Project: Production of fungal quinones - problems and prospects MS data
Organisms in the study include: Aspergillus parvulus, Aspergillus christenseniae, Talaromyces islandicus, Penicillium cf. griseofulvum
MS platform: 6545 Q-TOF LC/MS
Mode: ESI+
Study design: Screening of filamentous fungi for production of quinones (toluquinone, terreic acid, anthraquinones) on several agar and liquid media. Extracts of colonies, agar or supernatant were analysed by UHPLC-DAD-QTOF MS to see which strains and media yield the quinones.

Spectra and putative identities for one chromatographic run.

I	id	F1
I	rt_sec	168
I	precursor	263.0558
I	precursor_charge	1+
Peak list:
mz 43.0170 abund 999 "C2H3O+"
mz 55.0170 abund 174 "C3H3O+"
mz 61.0094 abund 144
mz 68.9963 abund 208 "C3HO2+"
mz 69.0320 abund 196
mz 91.0532 abund 488 "C7H7+"
mz 119.0488 abund 150 "C8H7O+"
mz 147.0426 abund 158 "C9H7O2+"
mz 203.0343 abund 710 "C11H7O4+ loss of C2H4O2"
mz 221.0427 abund 124 "C11H9O5+ loss of C2H2O"
Call: C13H11O6+; most likely C13H10O6 as [M+H]+. No structure assigned.
Chance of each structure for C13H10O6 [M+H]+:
  7-acetyloxy-4-methyl-2-oxochromene-8-carboxylic acid, CC(=O)Oc1ccc2c(C)cc(=O)oc2c1C(=O)O: 0.09
  CC(=O)Cc1cc(=O)c2c(C(=O)O)cc(O)cc2o1 (in silico): 0.03
  none of these: 0.88

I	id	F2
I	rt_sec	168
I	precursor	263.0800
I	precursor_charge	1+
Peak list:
mz 43.0168 abund 999 "C2H3O+"
mz 56.9644 abund 296
mz 83.0484 abund 345 "C5H7O+"
mz 91.0530 abund 262 "C7H7+"
mz 118.0400 abund 271 "C8H6O+•"
mz 119.0491 abund 366 "C8H7O+"
mz 172.0869 abund 231 "C12H12O+•"
mz 173.0196 abund 337
mz 175.0371 abund 353
mz 203.0335 abund 850
Call: C14H12N2NaO2+; most likely C14H12N2O2 as [M+Na]+. No structure assigned. Another ion of the same compound would help confirm this.

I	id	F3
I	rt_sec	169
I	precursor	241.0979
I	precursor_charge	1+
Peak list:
mz 68.0488 abund 282 "C4H6N+"
mz 77.0385 abund 194 "C6H5+"
mz 84.0439 abund 302 "C4H6NO+"
mz 130.0641 abund 344 "C9H8N+"
mz 144.0446 abund 317 "C9H6NO+ loss of C5H7NO"
mz 158.0592 abund 841 "C10H8NO+ loss of C4H5NO"
mz 171.0904 abund 213 "C11H11N2+ loss of C3H2O2"
mz 172.0403 abund 305
mz 195.0544 abund 303 "C12H7N2O+ loss of C2H6O"
mz 213.0660 abund 999 "C12H9N2O2+ loss of C2H4"
Call: C14H13N2O2+; most likely C14H12N2O2 as [M+H]+. No structure assigned.

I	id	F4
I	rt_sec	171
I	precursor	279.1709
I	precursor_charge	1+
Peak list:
mz 44.0488 abund 479 "C2H6N+"
mz 69.0692 abund 633 "C5H9+"
mz 77.0371 abund 160
mz 85.0480 abund 82
mz 86.0965 abund 774 "C5H12N+"
mz 93.0693 abund 125
mz 103.0534 abund 825 "C8H7+"
mz 118.0637 abund 84
mz 120.0805 abund 999 "C8H10N+"
mz 156.0756 abund 79
Call: Tentative: H-Leu-Phe-OH (C15H22N2O3, [M+H]+), CC(C)CC(N)C(=O)NC(Cc1ccccc1)C(=O)O, or a close isomer. Compound class: Organic acids and derivatives / Carboxylic acids and derivatives.

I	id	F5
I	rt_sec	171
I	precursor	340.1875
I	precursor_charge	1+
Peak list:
mz 42.0328 abund 48 "C2H4N+"
mz 56.0376 abund 45
mz 70.0648 abund 999 "C4H8N+"
mz 84.0441 abund 364 "C4H6NO+"
mz 86.0966 abund 224 "C5H12N+"
mz 110.0600 abund 30
mz 125.0465 abund 28
mz 142.0647 abund 40
mz 178.0641 abund 62 "C13H8N+"
mz 181.0966 abund 32
Call: Ion formula C16H26N3O5+; adduct and structure open.

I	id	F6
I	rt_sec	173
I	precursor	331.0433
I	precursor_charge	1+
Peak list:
mz 57.0326 abund 394 "C3H5O+"
mz 91.0527 abund 453
mz 156.0571 abund 315 "C11H8O+•"
mz 157.0637 abund 999 "C11H9O+"
mz 168.0563 abund 395 "C12H8O+•"
mz 172.0596 abund 265
mz 184.0481 abund 328 "C10H9NaO2+•"
mz 185.0576 abund 512 "C10H10NaO2+"
mz 186.0623 abund 244
mz 214.0601 abund 838 "C11H11NaO3+•"
Call: C14H12NaO8+; most likely C14H12O8 as [M+Na]+. No structure assigned. Another ion of the same compound would help confirm this.

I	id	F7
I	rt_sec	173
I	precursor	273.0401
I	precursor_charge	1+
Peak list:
mz 175.0388 abund 51 "C10H7O3+ loss of C4H2O3"
mz 199.0370 abund 53 "C12H7O3+ loss of C2H2O3"
mz 201.0545 abund 76 "C12H9O3+ loss of C2O3"
mz 203.0350 abund 121
mz 227.0334 abund 251 "C13H7O4+ loss of CH2O2"
mz 231.0290 abund 378 "C12H7O5+ loss of C2H2O"
mz 233.0080 abund 52
mz 245.0455 abund 61
mz 255.0293 abund 159
mz 273.0396 abund 999 "C14H9O6+ precursor"
Call: C14H9O6+; most likely C14H8O6 as [M+H]+. No structure assigned.

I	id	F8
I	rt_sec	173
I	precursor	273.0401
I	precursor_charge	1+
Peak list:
mz 43.0169 abund 298 "C2H3O+"
mz 68.9971 abund 210 "C3HO2+"
mz 91.0534 abund 198
mz 103.0529 abund 196
mz 115.0543 abund 198
mz 118.0409 abund 294 "C8H6O+•"
mz 119.0489 abund 374
mz 147.0434 abund 236
mz 174.0317 abund 999 "C10H6O3+•"
mz 202.0264 abund 256 "C11H6O4+•"
Call: C14H9O6+; most likely C14H8O6 as [M+H]+. No structure assigned.

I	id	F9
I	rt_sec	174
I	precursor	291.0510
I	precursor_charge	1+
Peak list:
mz 43.0169 abund 938 "C2H3O+"
mz 91.0537 abund 827 "C7H7+"
mz 119.0488 abund 739 "C8H7O+"
mz 174.0306 abund 877 "C10H6O3+•"
mz 175.0377 abund 973 "C10H7O3+"
mz 202.0262 abund 800 "C11H6O4+•"
mz 205.0128 abund 621
mz 227.0324 abund 617 "C13H7O4+ loss of CH2O2 + H2O"
mz 231.0295 abund 999 "C12H7O5+ loss of C2H4O2"
mz 233.0082 abund 509
Call: Ion formula C14H11O7+; adduct and structure open.

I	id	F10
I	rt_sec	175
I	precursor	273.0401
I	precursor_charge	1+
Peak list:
mz 43.0167 abund 37 "C2H3O+"
mz 173.0593 abund 37 "C11H9O2+ loss of C3O4"
mz 176.0423 abund 41
mz 201.0549 abund 120 "C12H9O3+ loss of C2O3"
mz 202.0255 abund 57 "C11H6O4+•"
mz 203.0339 abund 174 "C11H7O4+ loss of C3H2O2"
mz 227.0333 abund 215 "C13H7O4+ loss of CH2O2"
mz 231.0291 abund 475 "C12H7O5+ loss of C2H2O"
mz 255.0290 abund 133
mz 273.0393 abund 999 "C14H9O6+ precursor"
Call: Ion formula C14H9O6+; adduct and structure open.

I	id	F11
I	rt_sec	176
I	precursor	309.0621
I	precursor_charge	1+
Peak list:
mz 43.0169 abund 102 "C2H3O+"
mz 68.9968 abund 87 "C3HO2+"
mz 91.0534 abund 87 "C7H7+"
mz 147.0434 abund 140 "C9H7O2+"
mz 175.0384 abund 218 "C10H7O3+"
mz 202.0262 abund 92
mz 203.0342 abund 191 "C11H7O4+"
mz 227.0333 abund 87 "C13H7O4+ loss of CH6O4"
mz 231.0288 abund 999 "C12H7O5+ loss of C2H6O3"
mz 233.0077 abund 83
Call: C14H13O8+; most likely C14H12O8 as [M+H]+. No structure assigned.
Chance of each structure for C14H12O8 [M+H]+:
  CC(=O)CC(O)c1coc2cc(O)c(O)c(C(=O)O)c2c1=O: 0.35
  none of these: 0.65

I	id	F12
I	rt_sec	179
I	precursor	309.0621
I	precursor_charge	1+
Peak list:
mz 43.0169 abund 109 "C2H3O+"
mz 91.0535 abund 103 "C7H7+"
mz 147.0433 abund 103 "C9H7O2+"
mz 175.0387 abund 218 "C10H7O3+"
mz 202.0260 abund 71
mz 203.0342 abund 175 "C11H7O4+"
mz 227.0331 abund 79 "C13H7O4+ loss of CH6O4"
mz 231.0289 abund 999 "C12H7O5+ loss of C2H6O3"
mz 233.0081 abund 93
mz 273.0402 abund 97 "C14H9O6+ loss of 2 H2O"
Call: C14H13O8+; most likely C14H12O8 as [M+H]+. No structure assigned.
Chance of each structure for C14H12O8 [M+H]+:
  CC(=O)CC(O)c1coc2cc(O)c(O)c(C(=O)O)c2c1=O: 0.35
  none of these: 0.65

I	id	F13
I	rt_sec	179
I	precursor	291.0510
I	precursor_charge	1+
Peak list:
mz 91.0530 abund 412 "C7H7+"
mz 103.0530 abund 341 "C8H7+"
mz 119.0487 abund 999 "C8H7O+"
mz 123.0072 abund 484
mz 129.0315 abund 360
mz 147.0432 abund 523 "C9H7O2+"
mz 174.0316 abund 694 "C10H6O3+•"
mz 175.0375 abund 529 "C10H7O3+"
mz 205.0129 abund 607
mz 227.0322 abund 381 "C13H7O4+ loss of CH2O2 + H2O"
Call: C14H11O7+; most likely C14H10O7 as [M+H]+. No structure assigned.

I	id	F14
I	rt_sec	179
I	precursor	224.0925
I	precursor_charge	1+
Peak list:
mz 43.0167 abund 64 "C2H3O+"
mz 60.0438 abund 24
mz 77.0384 abund 45 "C6H5+"
mz 93.0694 abund 29
mz 95.0465 abund 20
mz 121.0643 abund 278 "C8H9O+"
mz 164.0711 abund 999 "C9H10NO2+ loss of C2H4O2"
mz 206.0795 abund 128 "C11H12NO3+ loss of H2O"
mz 224.0920 abund 164 "C11H14NO4+ precursor"
Call: C11H14NO4+; most likely C11H13NO4 as [M+H]+. No structure assigned.
Chance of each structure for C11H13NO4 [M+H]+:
  3-[2-(4-hydroxyphenyl)ethylamino]-3-oxopropanoic acid, O=C(O)CC(=O)NCCc1ccc(O)cc1 (in silico): 0.15
  none of these: 0.85

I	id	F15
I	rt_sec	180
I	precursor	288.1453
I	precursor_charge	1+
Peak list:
mz 86.0964 abund 237 "C5H12N+"
mz 132.1019 abund 442 "C6H14NO2+"
mz 142.0496 abund 108 "C6H8NO3+"
mz 152.1069 abund 168 "C9H14NO+"
mz 170.1165 abund 552 "C9H16NO2+"
mz 198.1117 abund 105 "C10H16NO3+ loss of C3H6O3"
mz 216.1227 abund 572 "C10H18NO4+ loss of C3H4O2"
mz 242.1382 abund 102 "C12H20NO4+ loss of CH2O2"
mz 270.1335 abund 539 "C13H20NO5+ loss of H2O"
mz 288.1443 abund 999 "C13H22NO6+ precursor"
Call: C13H22NO6+; most likely C13H21NO6 as [M+H]+. No structure assigned. Likely class: Carboxylic acids and derivatives.

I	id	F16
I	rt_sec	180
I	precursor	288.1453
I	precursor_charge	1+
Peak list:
mz 73.0275 abund 290 "C3H5O2+"
mz 86.0604 abund 366 "C4H8NO+"
mz 86.0963 abund 595 "C5H12N+"
mz 96.0434 abund 460 "C5H6NO+"
mz 111.0435 abund 452 "C6H7O2+"
mz 114.0549 abund 252 "C5H8NO2+"
mz 124.1113 abund 429 "C8H14N+"
mz 152.1066 abund 796 "C9H14NO+"
mz 170.1169 abund 999 "C9H16NO2+"
mz 224.1273 abund 535 "C12H18NO3+ loss of CH2O2 + H2O"
Call: C13H22NO6+; most likely C13H21NO6 as [M+H]+. No structure assigned. Likely class: Carboxylic acids and derivatives.

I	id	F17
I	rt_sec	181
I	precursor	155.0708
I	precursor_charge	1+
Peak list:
mz 41.0379 abund 999 "C3H5+"
mz 43.0170 abund 925 "C2H3O+"
mz 53.0385 abund 369 "C4H5+"
mz 65.0381 abund 454 "C5H5+ loss of C3H6O3"
mz 66.0456 abund 343
mz 67.0536 abund 249 "C5H7+ loss of C3H4O3"
mz 77.0382 abund 484 "C6H5+ loss of C2H6O3"
mz 79.0538 abund 229 "C6H7+ loss of C2H4O3"
mz 83.0122 abund 879 "C4H3O2+ loss of C4H8O"
mz 85.0286 abund 232 "C4H5O2+ loss of C4H6O"
Call: C8H11O3+; most likely C8H10O3 as [M+H]+. No structure assigned.

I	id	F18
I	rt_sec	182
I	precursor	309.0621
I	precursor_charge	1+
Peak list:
mz 43.0168 abund 220 "C2H3O+"
mz 68.9966 abund 202 "C3HO2+"
mz 119.0488 abund 189 "C8H7O+"
mz 147.0428 abund 132 "C9H7O2+"
mz 175.0384 abund 233 "C10H7O3+"
mz 202.0263 abund 91
mz 203.0343 abund 187 "C11H7O4+"
mz 231.0288 abund 999 "C12H7O5+ loss of C2H6O3"
mz 233.0083 abund 226
mz 245.0446 abund 89 "C13H9O5+ loss of CH2O2 + H2O"
Call: C14H13O8+; most likely C14H12O8 as [M+H]+. No structure assigned.
Chance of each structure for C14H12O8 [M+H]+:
  CC(=O)CC(O)c1coc2cc(O)c(O)c(C(=O)O)c2c1=O: 0.35
  none of these: 0.65

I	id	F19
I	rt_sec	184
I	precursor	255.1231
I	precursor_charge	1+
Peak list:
mz 121.1007 abund 133 "C9H13+"
mz 127.0381 abund 91 "C6H7O3+"
mz 131.0850 abund 94 "C10H11+"
mz 133.1008 abund 999 "C10H13+"
mz 145.0636 abund 90 "C10H9O+"
mz 145.1006 abund 398 "C11H13+"
mz 167.0697 abund 190 "C9H11O3+ loss of C4H8O2"
mz 201.0906 abund 638 "C13H13O2+ loss of 3 H2O"
mz 207.1010 abund 111 "C12H15O3+ loss of CH4O2"
mz 219.1011 abund 358 "C13H15O3+ loss of 2 H2O"
Call: C13H19O5+; most likely C13H18O5 as [M+H]+. No structure assigned.

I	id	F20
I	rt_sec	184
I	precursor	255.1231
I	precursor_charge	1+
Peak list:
mz 43.0170 abund 232 "C2H3O+"
mz 91.0533 abund 321 "C7H7+"
mz 93.0695 abund 205 "C7H9+"
mz 105.0693 abund 752 "C8H9+"
mz 117.0697 abund 231 "C9H9+"
mz 121.1012 abund 218 "C9H13+"
mz 131.0854 abund 159 "C10H11+"
mz 133.1009 abund 999 "C10H13+"
mz 145.1008 abund 488 "C11H13+"
mz 173.0961 abund 116 "C12H13O+ loss of CH6O4"
Call: C13H19O5+; most likely C13H18O5 as [M+H]+. No structure assigned.

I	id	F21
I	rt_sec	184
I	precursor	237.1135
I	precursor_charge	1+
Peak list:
mz 121.1012 abund 130 "C9H13+"
mz 131.0846 abund 122 "C10H11+"
mz 133.1004 abund 999 "C10H13+"
mz 145.1009 abund 430 "C11H13+ loss of C2H4O4"
mz 173.0947 abund 243 "C12H13O+ loss of CH2O2 + H2O"
mz 195.9090 abund 102
mz 201.0902 abund 326 "C13H13O2+ loss of 2 H2O"
mz 207.1019 abund 159 "C12H15O3+ loss of CH2O"
mz 219.1019 abund 243 "C13H15O3+ loss of H2O"
mz 237.1142 abund 229
Call: C13H17O4+; most likely C13H16O4 as [M+H]+. No structure assigned.

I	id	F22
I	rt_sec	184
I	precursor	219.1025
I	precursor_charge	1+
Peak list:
mz 91.0534 abund 798 "C7H7+"
mz 105.0697 abund 999 "C8H9+"
mz 117.0695 abund 346 "C9H9+"
mz 119.0865 abund 148
mz 129.0686 abund 250 "C10H9+ loss of C3H6O3"
mz 131.0845 abund 172 "C10H11+ loss of C3H4O3"
mz 133.1014 abund 938 "C10H13+ loss of C3H2O3"
mz 145.1005 abund 621 "C11H13+ loss of C2H2O3"
mz 173.0950 abund 157 "C12H13O+ loss of CH2O2"
mz 204.0746 abund 184
Call: Ion formula C13H15O3+; adduct and structure open.

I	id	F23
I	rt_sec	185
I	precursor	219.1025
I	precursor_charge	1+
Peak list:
mz 43.0168 abund 390 "C2H3O+"
mz 51.0219 abund 216 "C4H3+"
mz 77.0377 abund 607 "C6H5+"
mz 79.0542 abund 186 "C6H7+"
mz 91.0535 abund 999 "C7H7+"
mz 105.0697 abund 566 "C8H9+"
mz 115.0543 abund 483 "C9H7+"
mz 117.0692 abund 227 "C9H9+"
mz 118.0760 abund 224
mz 131.0850 abund 216 "C10H11+ loss of C3H4O3"
Call: Ion formula C13H15O3+; adduct and structure open.

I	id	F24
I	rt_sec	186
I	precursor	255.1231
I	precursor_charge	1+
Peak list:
mz 43.0173 abund 101 "C2H3O+"
mz 121.1012 abund 127 "C9H13+"
mz 131.0852 abund 101 "C10H11+"
mz 133.1010 abund 999 "C10H13+"
mz 145.0628 abund 91
mz 145.1004 abund 391 "C11H13+"
mz 167.0694 abund 142 "C9H11O3+ loss of C4H8O2"
mz 173.0947 abund 91 "C12H13O+ loss of CH6O4"
mz 201.0910 abund 649 "C13H13O2+ loss of 3 H2O"
mz 219.1010 abund 359 "C13H15O3+ loss of 2 H2O"
Call: C13H19O5+; most likely C13H18O5 as [M+H]+. No structure assigned.

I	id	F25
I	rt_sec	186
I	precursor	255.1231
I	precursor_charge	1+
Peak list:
mz 43.0171 abund 343 "C2H3O+"
mz 55.0176 abund 210 "C3H3O+"
mz 77.0386 abund 361 "C6H5+"
mz 79.0538 abund 381 "C6H7+"
mz 91.0536 abund 464 "C7H7+"
mz 105.0693 abund 999 "C8H9+"
mz 115.0541 abund 321 "C9H7+"
mz 116.0620 abund 233 "C9H8+•"
mz 158.0597 abund 229
mz 213.0658 abund 576
Call: C13H19O5+; most likely C13H18O5 as [M+H]+. No structure assigned.

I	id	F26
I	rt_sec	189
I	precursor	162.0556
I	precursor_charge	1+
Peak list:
mz 63.0232 abund 21
mz 89.0376 abund 71 "C7H5+ loss of C2H3NO2"
mz 92.0483 abund 30
mz 94.0651 abund 61
mz 116.0485 abund 276 "C8H6N+ loss of CH2O2"
mz 120.0432 abund 73 "C7H6NO+ loss of C2H2O"
mz 144.0441 abund 999 "C9H6NO+ loss of H2O"
mz 162.0547 abund 563 "C9H8NO2+ precursor"
Call: C9H8NO2+; most likely C9H7NO2 as [M+H]+. No structure assigned.
Chance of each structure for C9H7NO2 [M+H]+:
  2,4-Quinolinediol, Oc1cc(O)c2ccccc2n1: 0.21
  2,8-Quinolinediol, O=c1ccc2cccc(O)c2[nH]1: 0.06
  quinoline-2,6-diol, Oc1ccc2nc(O)ccc2c1: 0.04
  7-hydroxy-1H-quinolin-2-one, O=c1ccc2ccc(O)cc2[nH]1: 0.04
  none of these: 0.65

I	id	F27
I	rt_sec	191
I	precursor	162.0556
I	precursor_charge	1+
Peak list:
mz 77.0385 abund 30
mz 89.0392 abund 63 "C7H5+ loss of C2H3NO2"
mz 92.0483 abund 30
mz 116.0482 abund 204 "C8H6N+ loss of CH2O2"
mz 120.0449 abund 35
mz 124.9925 abund 35
mz 144.0446 abund 999 "C9H6NO+ loss of H2O"
mz 162.0547 abund 569 "C9H8NO2+ precursor"
Call: C9H8NO2+; most likely C9H7NO2 as [M+H]+. No structure assigned.
Chance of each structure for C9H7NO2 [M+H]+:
  2,4-Quinolinediol, Oc1cc(O)c2ccccc2n1: 0.21
  2,8-Quinolinediol, O=c1ccc2cccc(O)c2[nH]1: 0.06
  quinoline-2,6-diol, Oc1ccc2nc(O)ccc2c1: 0.04
  7-hydroxy-1H-quinolin-2-one, O=c1ccc2ccc(O)cc2[nH]1: 0.04
  none of these: 0.65

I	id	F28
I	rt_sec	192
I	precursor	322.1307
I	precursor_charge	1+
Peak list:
mz 120.0803 abund 140 "C8H10N+"
mz 139.0399 abund 71
mz 166.0862 abund 372 "C9H12NO2+"
mz 186.0913 abund 399 "C12H12NO+"
mz 204.1012 abund 241 "C12H14NO2+"
mz 232.0959 abund 126 "C13H14NO3+ loss of C3H6O3"
mz 250.1077 abund 546 "C13H16NO4+ loss of C3H4O2"
mz 276.1226 abund 94 "C15H18NO4+ loss of CH2O2"
mz 304.1178 abund 206 "C16H18NO5+ loss of H2O"
mz 322.1282 abund 999 "C16H20NO6+ precursor"
Call: C16H20NO6+; most likely C16H19NO6 as [M+H]+. No structure assigned. Likely class: Carboxylic acids and derivatives.

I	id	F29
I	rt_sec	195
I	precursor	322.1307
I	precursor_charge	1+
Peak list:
mz 111.0433 abund 98 "C6H7O2+"
mz 120.0801 abund 183 "C8H10N+"
mz 166.0863 abund 515 "C9H12NO2+"
mz 186.0914 abund 386 "C12H12NO+"
mz 204.1013 abund 132 "C12H14NO2+"
mz 250.1073 abund 712 "C13H16NO4+ loss of C3H4O2"
mz 258.1114 abund 177 "C15H16NO3+ loss of CH2O2 + H2O"
mz 276.1228 abund 211 "C15H18NO4+ loss of CH2O2"
mz 304.1186 abund 490 "C16H18NO5+ loss of H2O"
mz 322.1284 abund 999 "C16H20NO6+ precursor"
Call: C16H20NO6+; most likely C16H19NO6 as [M+H]+. No structure assigned. Likely class: Carboxylic acids and derivatives.

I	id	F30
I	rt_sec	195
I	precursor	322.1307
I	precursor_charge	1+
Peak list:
mz 111.0435 abund 268 "C6H7O2+"
mz 120.0802 abund 355 "C8H10N+"
mz 130.0642 abund 114 "C9H8N+"
mz 158.0968 abund 123 "C11H12N+"
mz 166.0867 abund 94 "C9H12NO2+"
mz 186.0905 abund 999 "C12H12NO+"
mz 204.1010 abund 472 "C12H14NO2+"
mz 250.1073 abund 179 "C13H16NO4+ loss of C3H4O2"
mz 258.1122 abund 258 "C15H16NO3+ loss of CH2O2 + H2O"
mz 276.1221 abund 90 "C15H18NO4+ loss of CH2O2"
Call: C16H20NO6+; most likely C16H19NO6 as [M+H]+. No structure assigned. Likely class: Carboxylic acids and derivatives.

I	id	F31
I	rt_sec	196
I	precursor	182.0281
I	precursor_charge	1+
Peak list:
mz 79.0171 abund 125 "C5H3O+"
mz 86.0051 abund 205 "C3H4NS+ loss of C5H4O2"
mz 98.0049 abund 54 "C4H4NS+ loss of C4H4O2"
mz 111.9848 abund 75 "C4H2NOS+ loss of C4H6O"
mz 122.9489 abund 58
mz 124.0208 abund 165 "C6H6NS+ loss of C2H2O2"
mz 136.0215 abund 293 "C7H6NS+ loss of CH2O2"
mz 152.0165 abund 65 "C7H6NOS+ loss of CH2O"
mz 164.0166 abund 999 "C8H6NOS+ loss of H2O"
mz 182.0274 abund 100 "C8H8NO2S+ precursor"
Call: C8H8NO2S+; most likely C8H7NO2S as [M+H]+. No structure assigned.
Chance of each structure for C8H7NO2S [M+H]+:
  OCc1ccc(-c2nccs2)o1 (in silico): 0.21
  none of these: 0.79

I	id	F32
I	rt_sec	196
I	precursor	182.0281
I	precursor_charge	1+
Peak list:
mz 41.0383 abund 325 "C3H5+"
mz 51.0221 abund 999 "C4H3+"
mz 57.9863 abund 229
mz 58.9942 abund 393 "C2H3S+"
mz 78.0336 abund 338 "C5H4N+"
mz 79.0172 abund 399 "C5H3O+"
mz 86.0054 abund 907 "C3H4NS+ loss of C5H4O2"
mz 99.0130 abund 210
mz 111.9845 abund 215 "C4H2NOS+ loss of C4H6O"
mz 136.0215 abund 313 "C7H6NS+ loss of CH2O2"
Call: C8H8NO2S+; most likely C8H7NO2S as [M+H]+. No structure assigned.
Chance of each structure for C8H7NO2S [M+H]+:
  OCc1ccc(-c2nccs2)o1 (in silico): 0.15
  [5-(1,2-thiazol-3-yl)furan-2-yl]methanol, OCc1ccc(-c2ccsn2)o1: 0.07
  none of these: 0.78

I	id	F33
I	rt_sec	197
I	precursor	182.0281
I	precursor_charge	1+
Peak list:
mz 51.0220 abund 57 "C4H3+"
mz 78.0335 abund 42 "C5H4N+"
mz 79.0169 abund 87 "C5H3O+"
mz 86.0047 abund 61 "C3H4NS+ loss of C5H4O2"
mz 111.9848 abund 59 "C4H2NOS+ loss of C4H6O"
mz 124.0211 abund 82 "C6H6NS+ loss of C2H2O2"
mz 136.0212 abund 127 "C7H6NS+ loss of CH2O2"
mz 152.0169 abund 61 "C7H6NOS+ loss of CH2O"
mz 164.0163 abund 999 "C8H6NOS+ loss of H2O"
mz 182.0272 abund 210 "C8H8NO2S+ precursor"
Call: C8H8NO2S+; most likely C8H7NO2S as [M+H]+. No structure assigned.
Chance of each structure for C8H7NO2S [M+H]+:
  OCc1ccc(-c2nccs2)o1 (in silico): 0.21
  none of these: 0.79

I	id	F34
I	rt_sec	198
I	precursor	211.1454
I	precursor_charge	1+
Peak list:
mz 69.0707 abund 53 "C5H9+"
mz 70.0656 abund 81 "C4H8N+"
mz 86.0960 abund 241 "C5H12N+"
mz 91.0530 abund 58 "C7H7+"
mz 151.0379 abund 44
mz 151.1101 abund 56 "C10H15O+ loss of CH4N2O"
mz 193.0484 abund 145
mz 194.0821 abund 55
mz 194.1174 abund 39 "C11H16NO2+ loss of NH3"
mz 211.1440 abund 999 "C11H19N2O2+ precursor"
Call: Ion formula C11H19N2O2+; adduct and structure open.

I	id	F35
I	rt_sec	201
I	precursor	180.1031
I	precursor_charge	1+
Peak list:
mz 43.0169 abund 230 "C2H3O+"
mz 43.0531 abund 279 "C3H7+"
mz 69.0327 abund 741 "C4H5O+"
mz 71.0485 abund 218 "C4H7O+"
mz 110.0590 abund 162 "C6H8NO+ loss of C4H6O"
mz 112.0758 abund 687 "C6H10NO+ loss of C4H4O"
mz 120.0807 abund 239 "C8H10N+ loss of C2H4O2"
mz 138.0915 abund 264 "C8H12NO+ loss of C2H2O"
mz 162.0908 abund 999 "C10H12NO+ loss of H2O"
mz 180.1014 abund 211 "C10H14NO2+ precursor"
Call: C10H14NO2+; most likely C10H13NO2 as [M+H]+. No structure assigned.

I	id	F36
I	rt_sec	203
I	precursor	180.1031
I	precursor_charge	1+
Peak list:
mz 41.0381 abund 295 "C3H5+"
mz 43.0536 abund 304 "C3H7+"
mz 69.0327 abund 409 "C4H5O+"
mz 71.0484 abund 223 "C4H7O+"
mz 95.0486 abund 174 "C6H7O+ loss of C4H7NO"
mz 110.0590 abund 158 "C6H8NO+ loss of C4H6O"
mz 112.0753 abund 434 "C6H10NO+ loss of C4H4O"
mz 120.0804 abund 523 "C8H10N+ loss of C2H4O2"
mz 138.0909 abund 172 "C8H12NO+ loss of C2H2O"
mz 162.0912 abund 999 "C10H12NO+ loss of H2O"
Call: C10H14NO2+; most likely C10H13NO2 as [M+H]+. No structure assigned.

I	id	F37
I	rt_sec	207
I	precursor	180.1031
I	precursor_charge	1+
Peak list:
mz 67.0530 abund 385 "C5H7+"
mz 69.0331 abund 897 "C4H5O+"
mz 95.0709 abund 297
mz 106.9725 abund 470
mz 112.0755 abund 360 "C6H10NO+ loss of C4H4O"
mz 118.0633 abund 305
mz 120.0804 abund 272 "C8H10N+ loss of C2H4O2"
mz 120.9525 abund 320
mz 138.0520 abund 316
mz 162.0905 abund 999 "C10H12NO+ loss of H2O"
Call: C10H14NO2+; most likely C10H13NO2 as [M+H]+. No structure assigned.

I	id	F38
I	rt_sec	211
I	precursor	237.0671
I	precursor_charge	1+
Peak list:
mz 77.0383 abund 277 "C6H5+"
mz 127.0535 abund 495 "C10H7+"
mz 128.0488 abund 174 "C9H6N+"
mz 154.0648 abund 999 "C11H8N+ loss of C3HNO2"
mz 164.0494 abund 162
mz 169.0758 abund 171
mz 181.0759 abund 338 "C12H9N2+ loss of C2O2"
mz 182.0602 abund 298 "C12H8NO+ loss of C2HNO"
mz 191.0612 abund 244
mz 237.0656 abund 175 "C14H9N2O2+ precursor"
Call: Ion formula C14H9N2O2+; adduct and structure open.
